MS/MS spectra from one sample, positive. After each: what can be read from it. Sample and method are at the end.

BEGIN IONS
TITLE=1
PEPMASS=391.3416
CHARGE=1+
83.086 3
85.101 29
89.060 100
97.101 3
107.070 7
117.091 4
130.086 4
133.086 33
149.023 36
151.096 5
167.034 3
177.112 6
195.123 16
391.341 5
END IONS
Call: Composition C22H47O5+; not identified further. (p = 1.00). Eluted at 681 s.
Fragment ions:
85.101 C6H13+
107.070 C4H11O3+
151.096 C6H15O4+
195.123 C8H19O5+
391.341 C22H47O5+ precursor

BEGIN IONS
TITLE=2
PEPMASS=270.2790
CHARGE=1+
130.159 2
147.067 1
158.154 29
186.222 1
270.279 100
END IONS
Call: Composition C17H36NO+; not identified further. (p = 1.00). Eluted at 674 s.
Fragment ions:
130.159 C8H20N+
158.154 C9H20NO+
270.279 C17H36NO+ precursor
Structure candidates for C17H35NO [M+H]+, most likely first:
N-octylnonanamide, CCCCCCCCNC(=O)CCCCCCCC, p=0.21
none of these, p=0.79

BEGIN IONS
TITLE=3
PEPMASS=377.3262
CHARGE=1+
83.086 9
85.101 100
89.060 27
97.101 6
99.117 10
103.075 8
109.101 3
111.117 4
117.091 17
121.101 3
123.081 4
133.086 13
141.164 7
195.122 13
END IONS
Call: C21H45O5+; most likely C21H44O5 as [M+H]+. No structure assigned. Class: Organooxygen compounds. (p = 0.95). Eluted at 667 s.
Fragment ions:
83.086 C6H11+
85.101 C6H13+
97.101 C7H13+
99.117 C7H15+
103.075 C5H11O2+
117.091 C6H13O2+
123.081 C8H11O+
141.164 C10H21+
195.122 C8H19O5+

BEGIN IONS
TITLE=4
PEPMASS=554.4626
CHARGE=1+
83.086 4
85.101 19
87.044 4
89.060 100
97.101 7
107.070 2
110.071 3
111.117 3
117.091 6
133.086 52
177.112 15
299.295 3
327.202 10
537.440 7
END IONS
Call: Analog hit: Polidocanol | CCCCCCCCCCCCOCCOCCOCCOCCOCCOCCOCCOCCOCCO | [M+NH4]+ | delta -46.0055 | -CH2O2. (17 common, 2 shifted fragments) So [M+NH4]+ of C29H60O8. Treat the relationship as a lead only. Eluted at 695 s.
Fragment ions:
83.086 C6H11+
85.101 C6H13+
87.044 C4H7O2+
97.101 C7H13+
107.070 C4H11O3+
111.117 C8H15+
117.091 C6H13O2+
327.202 C14H31O8+

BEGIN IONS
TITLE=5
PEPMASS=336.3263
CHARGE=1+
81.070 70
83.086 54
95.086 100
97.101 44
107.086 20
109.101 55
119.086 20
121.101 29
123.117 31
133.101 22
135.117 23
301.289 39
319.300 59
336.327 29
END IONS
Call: C22H42NO+; most likely C22H41NO as [M+H]+. No structure assigned. (p = 0.95). Eluted at 707 s.
Fragment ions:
81.070 C6H9+
83.086 C6H11+
95.086 C7H11+
97.101 C7H13+
107.086 C8H11+
109.101 C8H13+
119.086 C9H11+
121.101 C9H13+
123.117 C9H15+
133.101 C10H13+
135.117 C10H15+
301.289 C22H37+ loss of H2O + NH3
319.300 C22H39O+ loss of NH3
336.327 C22H42NO+ precursor

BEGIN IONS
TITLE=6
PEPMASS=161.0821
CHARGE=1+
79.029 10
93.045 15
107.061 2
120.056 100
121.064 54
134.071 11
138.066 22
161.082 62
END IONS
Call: Composition C8H9N4+; not identified further. (p = 1.00). Eluted at 695 s.
Fragment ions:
79.029 C4H3N2+ loss of C4H6N2
93.045 C5H5N2+ loss of C3H4N2
120.056 C6H6N3+ loss of C2H3N
121.064 C6H7N3+•
134.071 C7H8N3+ loss of HCN
161.082 C8H9N4+ precursor

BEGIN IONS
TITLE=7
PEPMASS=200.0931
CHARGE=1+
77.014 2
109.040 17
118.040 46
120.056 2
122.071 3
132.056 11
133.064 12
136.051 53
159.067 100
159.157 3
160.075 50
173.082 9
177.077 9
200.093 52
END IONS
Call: Composition C10H10N5+; not identified further. (p = 0.93). Eluted at 702 s.
Fragment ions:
118.040 C6H4N3+ loss of C4H6N2
132.056 C7H6N3+ loss of C3H4N2
133.064 C7H7N3+•
159.067 C8H7N4+ loss of C2H3N
160.075 C8H8N4+•
173.082 C9H9N4+ loss of HCN
200.093 C10H10N5+ precursor

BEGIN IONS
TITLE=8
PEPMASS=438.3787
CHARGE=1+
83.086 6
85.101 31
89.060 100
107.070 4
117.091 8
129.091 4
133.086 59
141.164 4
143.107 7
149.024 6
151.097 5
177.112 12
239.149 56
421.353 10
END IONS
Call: C23H52NO6+; most likely C23H48O6 as [M+NH4]+. No structure assigned. (p = 0.97). Eluted at 666 s.
Fragment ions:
83.086 C6H11+
85.101 C6H13+
117.091 C6H13O2+
129.091 C7H13O2+
141.164 C10H21+
143.107 C8H15O2+
151.097 C6H15O4+
239.149 C10H23O6+
421.353 C23H49O6+ loss of NH3
Structure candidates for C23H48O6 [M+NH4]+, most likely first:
2-[2-[2-[2-(2-tridecoxyethoxy)ethoxy]ethoxy]ethoxy]ethanol, CCCCCCCCCCCCCOCCOCCOCCOCCOCCO, p=0.30
none of these, p=0.70

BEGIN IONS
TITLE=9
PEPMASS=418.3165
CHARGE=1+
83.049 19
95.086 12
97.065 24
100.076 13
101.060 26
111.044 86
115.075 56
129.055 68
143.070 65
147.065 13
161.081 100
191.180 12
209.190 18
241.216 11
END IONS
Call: C22H44NO6+; most likely C22H40O6 as [M+NH4]+. No structure assigned. (p = 0.98). Eluted at 667 s.
Fragment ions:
83.049 C5H7O+
95.086 C7H11+
97.065 C6H9O+
101.060 C5H9O2+
111.044 C6H7O2+
115.075 C6H11O2+
129.055 C6H9O3+
143.070 C7H11O3+
147.065 C6H11O4+
161.081 C7H13O4+
191.180 C14H23+
209.190 C14H25O+
241.216 C15H29O2+

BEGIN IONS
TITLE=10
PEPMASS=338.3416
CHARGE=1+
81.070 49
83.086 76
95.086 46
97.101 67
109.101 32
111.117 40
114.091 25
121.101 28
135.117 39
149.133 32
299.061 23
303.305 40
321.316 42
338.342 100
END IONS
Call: Composition C22H44NO+; not identified further. (p = 1.00). Eluted at 671 s.
Fragment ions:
81.070 C6H9+
83.086 C6H11+
95.086 C7H11+
97.101 C7H13+
109.101 C8H13+
111.117 C8H15+
114.091 C6H12NO+
121.101 C9H13+
135.117 C10H15+
149.133 C11H17+
303.305 C22H39+ loss of H2O + NH3
321.316 C22H41O+ loss of NH3
338.342 C22H44NO+ precursor

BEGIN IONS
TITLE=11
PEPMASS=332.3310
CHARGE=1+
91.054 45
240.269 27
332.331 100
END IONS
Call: [M]+ of C23H42N: Benzyl-dimethyl-tetradecylammonium, CCCCCCCCCCCCCC[N+](C)(C)Cc1ccccc1, or an isomer much like it. (p = 0.99). Eluted at 679 s.
Fragment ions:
91.054 C7H7+
240.269 C16H34N+ loss of C7H8
332.331 C23H42N+ precursor
Structure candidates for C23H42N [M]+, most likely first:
Benzyl-dimethyl-tetradecylammonium, CCCCCCCCCCCCCC[N+](C)(C)Cc1ccccc1, p=0.99
none of these, p=0.01

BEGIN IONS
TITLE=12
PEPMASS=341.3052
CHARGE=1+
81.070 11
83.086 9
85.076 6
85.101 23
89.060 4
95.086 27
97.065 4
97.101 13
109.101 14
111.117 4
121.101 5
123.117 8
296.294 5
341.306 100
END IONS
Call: Composition C21H41O3+; not identified further. (p = 1.00). Eluted at 699 s.
Fragment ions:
81.070 C6H9+
83.086 C6H11+
85.101 C6H13+
95.086 C7H11+
97.065 C6H9O+
97.101 C7H13+
109.101 C8H13+
111.117 C8H15+
121.101 C9H13+
123.117 C9H15+
341.306 C21H41O3+ precursor

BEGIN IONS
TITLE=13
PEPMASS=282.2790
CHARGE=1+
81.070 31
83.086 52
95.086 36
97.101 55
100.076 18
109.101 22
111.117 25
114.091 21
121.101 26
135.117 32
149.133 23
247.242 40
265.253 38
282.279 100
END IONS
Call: Composition C18H36NO+; not identified further. Class: Fatty Acyls. (p = 1.00). Eluted at 674 s.
Fragment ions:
81.070 C6H9+
83.086 C6H11+
95.086 C7H11+
97.101 C7H13+
100.076 C5H10NO+
109.101 C8H13+
111.117 C8H15+
114.091 C6H12NO+
121.101 C9H13+
135.117 C10H15+
149.133 C11H17+
247.242 C18H31+ loss of H2O + NH3
265.253 C18H33O+ loss of NH3
282.279 C18H36NO+ precursor

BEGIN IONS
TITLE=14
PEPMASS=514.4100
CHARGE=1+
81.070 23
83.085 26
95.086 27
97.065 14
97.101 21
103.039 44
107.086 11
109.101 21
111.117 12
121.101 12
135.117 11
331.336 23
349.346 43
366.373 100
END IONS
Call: Tentative composition C29H56NO6+. (p = 0.85). Eluted at 696 s.
Fragment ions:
81.070 C6H9+
83.085 C6H11+
95.086 C7H11+
97.065 C6H9O+
97.101 C7H13+
103.039 C4H7O3+
107.086 C8H11+
109.101 C8H13+
111.117 C8H15+
121.101 C9H13+
135.117 C10H15+
331.336 C24H43+
349.346 C24H45O+
366.373 C24H48NO+

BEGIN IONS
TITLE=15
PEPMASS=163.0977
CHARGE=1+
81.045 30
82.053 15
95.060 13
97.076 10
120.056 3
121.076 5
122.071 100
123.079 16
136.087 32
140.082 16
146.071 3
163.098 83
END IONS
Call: Composition C8H11N4+; not identified further. (p = 1.00). Eluted at 670 s.
Fragment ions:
81.045 C4H5N2+ loss of C4H6N2
95.060 C5H7N2+ loss of C3H4N2
97.076 C5H9N2+ loss of C3H2N2
121.076 C7H9N2+ loss of CH2N2
122.071 C6H8N3+ loss of C2H3N
123.079 C6H9N3+•
136.087 C7H10N3+ loss of HCN
163.098 C8H11N4+ precursor

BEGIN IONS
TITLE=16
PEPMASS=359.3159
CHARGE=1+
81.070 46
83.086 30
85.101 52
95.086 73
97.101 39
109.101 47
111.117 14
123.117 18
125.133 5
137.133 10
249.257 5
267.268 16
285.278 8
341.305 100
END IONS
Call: Level 3: C21H42O4 | [M+H]+ | MG 18:0 or isomer. Eluted at 700 s.
Fragment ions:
81.070 C6H9+
83.086 C6H11+
85.101 C6H13+
95.086 C7H11+
97.101 C7H13+
109.101 C8H13+
111.117 C8H15+
123.117 C9H15+
125.133 C9H17+
137.133 C10H17+
249.257 C18H33+
267.268 C18H35O+ loss of C3H8O3
285.278 C18H37O2+ loss of C3H6O2
341.305 C21H41O3+ loss of H2O

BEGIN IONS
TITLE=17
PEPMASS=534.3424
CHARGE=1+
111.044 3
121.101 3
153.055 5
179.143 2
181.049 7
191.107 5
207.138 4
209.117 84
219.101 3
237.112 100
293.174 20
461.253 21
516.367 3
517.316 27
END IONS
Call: C30H48NO7+; most likely C30H44O7 as [M+NH4]+. No structure assigned. (p = 0.93). Eluted at 664 s.
Fragment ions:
153.055 C8H9O3+
181.049 C9H9O4+
191.107 C12H15O2+
209.117 C12H17O3+
237.112 C13H17O4+
293.174 C17H25O4+
461.253 C26H37O7+ loss of C4H11N
517.316 C30H45O7+ loss of NH3

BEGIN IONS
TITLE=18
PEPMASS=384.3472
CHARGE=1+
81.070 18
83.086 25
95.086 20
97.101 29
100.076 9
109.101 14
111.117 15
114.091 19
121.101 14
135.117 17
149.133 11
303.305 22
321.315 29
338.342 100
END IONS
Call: C23H46NO3+; most likely C23H45NO3 as [M+H]+. No structure assigned. (p = 0.98). Eluted at 690 s.
Fragment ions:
81.070 C6H9+
83.086 C6H11+
95.086 C7H11+
97.101 C7H13+
100.076 C5H10NO+
109.101 C8H13+
111.117 C8H15+
114.091 C6H12NO+
121.101 C9H13+
135.117 C10H15+
149.133 C11H17+
303.305 C22H39+ loss of CH7NO3
321.315 C22H41O+ loss of CH5NO2
338.342 C22H44NO+ loss of CH2O2
Structure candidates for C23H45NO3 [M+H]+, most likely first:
23-amino-23-oxotricosanoic acid, NC(=O)CCCCCCCCCCCCCCCCCCCCCC(=O)O, p=0.14
none of these, p=0.86

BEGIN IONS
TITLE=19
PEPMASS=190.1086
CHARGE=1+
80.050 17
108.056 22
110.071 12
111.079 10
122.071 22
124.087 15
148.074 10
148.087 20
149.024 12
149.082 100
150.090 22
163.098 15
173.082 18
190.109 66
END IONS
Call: Composition C9H12N5+; not identified further. (p = 0.99). Eluted at 690 s.
Fragment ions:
80.050 C5H6N+
108.056 C5H6N3+ loss of C4H6N2
110.071 C5H8N3+ loss of C4H4N2
122.071 C6H8N3+ loss of C3H4N2
124.087 C6H10N3+ loss of C3H2N2
148.087 C8H10N3+ loss of CH2N2
149.082 C7H9N4+ loss of C2H3N
150.090 C7H10N4+•
163.098 C8H11N4+ loss of HCN
173.082 C9H9N4+ loss of NH3
190.109 C9H12N5+ precursor

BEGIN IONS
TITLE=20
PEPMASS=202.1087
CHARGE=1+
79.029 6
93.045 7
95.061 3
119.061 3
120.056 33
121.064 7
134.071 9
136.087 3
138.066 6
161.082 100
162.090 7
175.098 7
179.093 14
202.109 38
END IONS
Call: Composition C10H12N5+; not identified further. (p = 0.99). Eluted at 700 s.
Fragment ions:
79.029 C4H3N2+
93.045 C5H5N2+
120.056 C6H6N3+ loss of C4H6N2
134.071 C7H8N3+ loss of C3H4N2
161.082 C8H9N4+ loss of C2H3N
175.098 C9H11N4+ loss of HCN
202.109 C10H12N5+ precursor

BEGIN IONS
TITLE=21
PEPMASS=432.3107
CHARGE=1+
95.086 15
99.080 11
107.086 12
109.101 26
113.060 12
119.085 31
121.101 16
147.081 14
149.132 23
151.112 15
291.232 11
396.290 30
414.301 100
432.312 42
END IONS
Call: Composition C26H42NO4+; not identified further. (p = 1.00). Eluted at 688 s.
Fragment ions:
95.086 C7H11+
99.080 C6H11O+
107.086 C8H11+
109.101 C8H13+
113.060 C6H9O2+
119.085 C9H11+
121.101 C9H13+
147.081 C10H11O+
149.132 C11H17+
151.112 C10H15O+
291.232 C19H31O2+
396.290 C26H38NO2+ loss of 2 H2O
414.301 C26H40NO3+ loss of H2O
432.312 C26H42NO4+ precursor

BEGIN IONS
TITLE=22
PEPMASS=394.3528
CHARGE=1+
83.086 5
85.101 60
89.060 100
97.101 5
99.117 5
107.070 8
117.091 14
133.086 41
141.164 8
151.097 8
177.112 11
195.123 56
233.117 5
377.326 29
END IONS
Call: C21H48NO5+; most likely C21H44O5 as [M+NH4]+. No structure assigned. (p = 0.96). Eluted at 667 s.
Fragment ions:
83.086 C6H11+
85.101 C6H13+
97.101 C7H13+
99.117 C7H15+
107.070 C4H11O3+
117.091 C6H13O2+
141.164 C10H21+
151.097 C6H15O4+
195.123 C8H19O5+
377.326 C21H45O5+ loss of NH3
Structure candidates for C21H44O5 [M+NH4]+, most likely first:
2-[2-[2-(2-tridecoxyethoxy)ethoxy]ethoxy]ethanol, CCCCCCCCCCCCCOCCOCCOCCOCCO, p=0.27
CCCCCCCCCCCCOCCCOCCOCCOCCO (in silico), p=0.04
none of these, p=0.69

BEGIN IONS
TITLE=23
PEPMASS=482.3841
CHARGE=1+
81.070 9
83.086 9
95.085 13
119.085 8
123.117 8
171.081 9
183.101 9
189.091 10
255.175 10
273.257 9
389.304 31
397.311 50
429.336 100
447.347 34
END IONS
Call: C28H52NO5+; most likely C28H48O5 as [M+NH4]+. No structure assigned. (p = 0.97). Eluted at 684 s.
Fragment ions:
81.070 C6H9+
83.086 C6H11+
95.085 C7H11+
119.085 C9H11+
123.117 C9H15+
171.081 C12H11O+
183.101 C10H15O3+
189.091 C12H13O2+
255.175 C18H23O+
389.304 C25H41O3+ loss of C3H11NO2
397.311 C27H41O2+ loss of CH11NO3
429.336 C28H45O3+ loss of 2 H2O + NH3
447.347 C28H47O4+ loss of H2O + NH3

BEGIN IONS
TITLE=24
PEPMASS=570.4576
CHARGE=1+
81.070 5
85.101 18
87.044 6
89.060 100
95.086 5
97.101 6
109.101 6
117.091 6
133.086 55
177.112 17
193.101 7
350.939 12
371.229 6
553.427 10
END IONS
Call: C29H64NO9+; most likely C29H60O9 as [M+NH4]+. No structure assigned. Class: Organooxygen compounds. (p = 0.95). Eluted at 668 s.
Fragment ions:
81.070 C6H9+
85.101 C6H13+
87.044 C4H7O2+
89.060 C4H9O2+
95.086 C7H11+
97.101 C7H13+
109.101 C8H13+
117.091 C6H13O2+
133.086 C6H13O3+
177.112 C8H17O4+
193.101 C15H13+
371.229 C16H35O9+
Structure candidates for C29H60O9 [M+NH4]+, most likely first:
CCCCCCCCCCCCCOCCOCCOCCOCCOCCOCCOCCOCCO, p=0.30
CC(C)CCCCCCCCCCOCCOCCOCCOCCOCCOCCOCCOCCO, p=0.07
none of these, p=0.63

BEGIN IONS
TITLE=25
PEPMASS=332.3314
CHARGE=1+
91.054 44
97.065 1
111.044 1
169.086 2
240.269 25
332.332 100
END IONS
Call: [M]+ of C23H42N: Benzyl-dimethyl-tetradecylammonium, CCCCCCCCCCCCCC[N+](C)(C)Cc1ccccc1, or an isomer much like it. Class: Benzene and substituted derivatives. (p = 0.97). Eluted at 710 s.
Fragment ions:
91.054 C7H7+
240.269 C16H34N+ loss of C7H8
332.332 C23H42N+ precursor
Structure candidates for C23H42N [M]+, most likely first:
Benzyl-dimethyl-tetradecylammonium, CCCCCCCCCCCCCC[N+](C)(C)Cc1ccccc1, p=0.97
none of these, p=0.03

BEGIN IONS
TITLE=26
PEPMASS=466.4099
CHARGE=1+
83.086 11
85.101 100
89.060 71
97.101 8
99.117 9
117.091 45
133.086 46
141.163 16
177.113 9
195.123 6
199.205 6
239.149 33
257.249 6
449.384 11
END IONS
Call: C25H56NO6+; most likely C25H52O6 as [M+NH4]+. No structure assigned. (p = 0.95). Eluted at 692 s.
Fragment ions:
83.086 C6H11+
85.101 C6H13+
97.101 C7H13+
99.117 C7H15+
117.091 C6H13O2+
141.163 C10H21+
195.123 C8H19O5+
199.205 C13H27O+
239.149 C10H23O6+
449.384 C25H53O6+ loss of NH3
Structure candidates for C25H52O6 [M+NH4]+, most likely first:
CCCCCCCCCCOCC(C)OCC(C)OCC(C)OCC(C)OCC(C)O (in silico), p=0.19
CCCCCCCCCCOC(C)COC(C)COC(C)COC(C)COC(C)CO, p=0.04
none of these, p=0.77

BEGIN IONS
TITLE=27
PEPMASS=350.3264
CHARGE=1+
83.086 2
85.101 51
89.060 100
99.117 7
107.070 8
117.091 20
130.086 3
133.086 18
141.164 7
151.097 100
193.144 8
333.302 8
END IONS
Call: C19H44NO4+; most likely C19H40O4 as [M+NH4]+. No structure assigned. Class: Organooxygen compounds. (p = 0.92). Eluted at 666 s.
Fragment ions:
85.101 C6H13+
99.117 C7H15+
107.070 C4H11O3+
117.091 C6H13O2+
141.164 C10H21+
151.097 C6H15O4+
193.144 C9H21O4+
Structure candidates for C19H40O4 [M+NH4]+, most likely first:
2-[2-(2-tridecoxyethoxy)ethoxy]ethanol, CCCCCCCCCCCCCOCCOCCOCCO, p=0.46
2-[2-[2-(11-methyldodecoxy)ethoxy]ethoxy]ethanol, CC(C)CCCCCCCCCCOCCOCCOCCO, p=0.05
CCCCCCCCCCCCOCCCOCCOCCO (in silico), p=0.03
none of these, p=0.46

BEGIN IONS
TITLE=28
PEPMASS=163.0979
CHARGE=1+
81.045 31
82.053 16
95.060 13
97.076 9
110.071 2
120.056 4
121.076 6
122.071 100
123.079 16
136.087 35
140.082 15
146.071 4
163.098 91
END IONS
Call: Composition C8H11N4+; not identified further. (p = 1.00). Eluted at 696 s.
Fragment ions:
81.045 C4H5N2+ loss of C4H6N2
95.060 C5H7N2+ loss of C3H4N2
97.076 C5H9N2+ loss of C3H2N2
121.076 C7H9N2+ loss of CH2N2
122.071 C6H8N3+ loss of C2H3N
123.079 C6H9N3+•
136.087 C7H10N3+ loss of HCN
163.098 C8H11N4+ precursor

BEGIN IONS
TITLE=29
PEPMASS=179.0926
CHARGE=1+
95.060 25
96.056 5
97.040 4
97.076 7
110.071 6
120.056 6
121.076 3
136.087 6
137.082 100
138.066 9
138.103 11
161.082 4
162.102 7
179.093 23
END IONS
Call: Composition C8H11N4O+; not identified further. (p = 0.96). Eluted at 689 s.
Fragment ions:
95.060 C5H7N2+ loss of C3H4N2O
96.056 C4H6N3+ loss of C4H5NO
97.040 C4H5N2O+ loss of C4H6N2
97.076 C5H9N2+ loss of C3H2N2O
110.071 C5H8N3+ loss of C3H3NO
120.056 C6H6N3+ loss of C2H5NO
136.087 C7H10N3+ loss of HNCO
137.082 C6H9N4+ loss of C2H2O
138.066 C6H8N3O+ loss of C2H3N
179.093 C8H11N4O+ precursor

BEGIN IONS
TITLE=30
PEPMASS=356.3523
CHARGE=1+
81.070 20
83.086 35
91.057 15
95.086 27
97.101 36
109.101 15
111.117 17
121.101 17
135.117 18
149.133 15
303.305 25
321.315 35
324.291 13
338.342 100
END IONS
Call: Composition C22H46NO2+; not identified further. (p = 1.00). Eluted at 672 s.
Fragment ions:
81.070 C6H9+
83.086 C6H11+
95.086 C7H11+
97.101 C7H13+
109.101 C8H13+
111.117 C8H15+
121.101 C9H13+
135.117 C10H15+
149.133 C11H17+
303.305 C22H39+ loss of 2 H2O + NH3
321.315 C22H41O+ loss of H2O + NH3
338.342 C22H44NO+ loss of H2O

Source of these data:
Source given for the study: environmental samples
Instrument: Q Exactive
Study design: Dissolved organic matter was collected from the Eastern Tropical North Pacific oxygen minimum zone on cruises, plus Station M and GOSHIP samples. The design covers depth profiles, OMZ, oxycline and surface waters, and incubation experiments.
Extract: solid phase extraction (PPL), methanol
Method: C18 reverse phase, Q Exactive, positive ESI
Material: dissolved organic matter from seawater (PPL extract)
Study: Lab ETNP 2017 and 2018
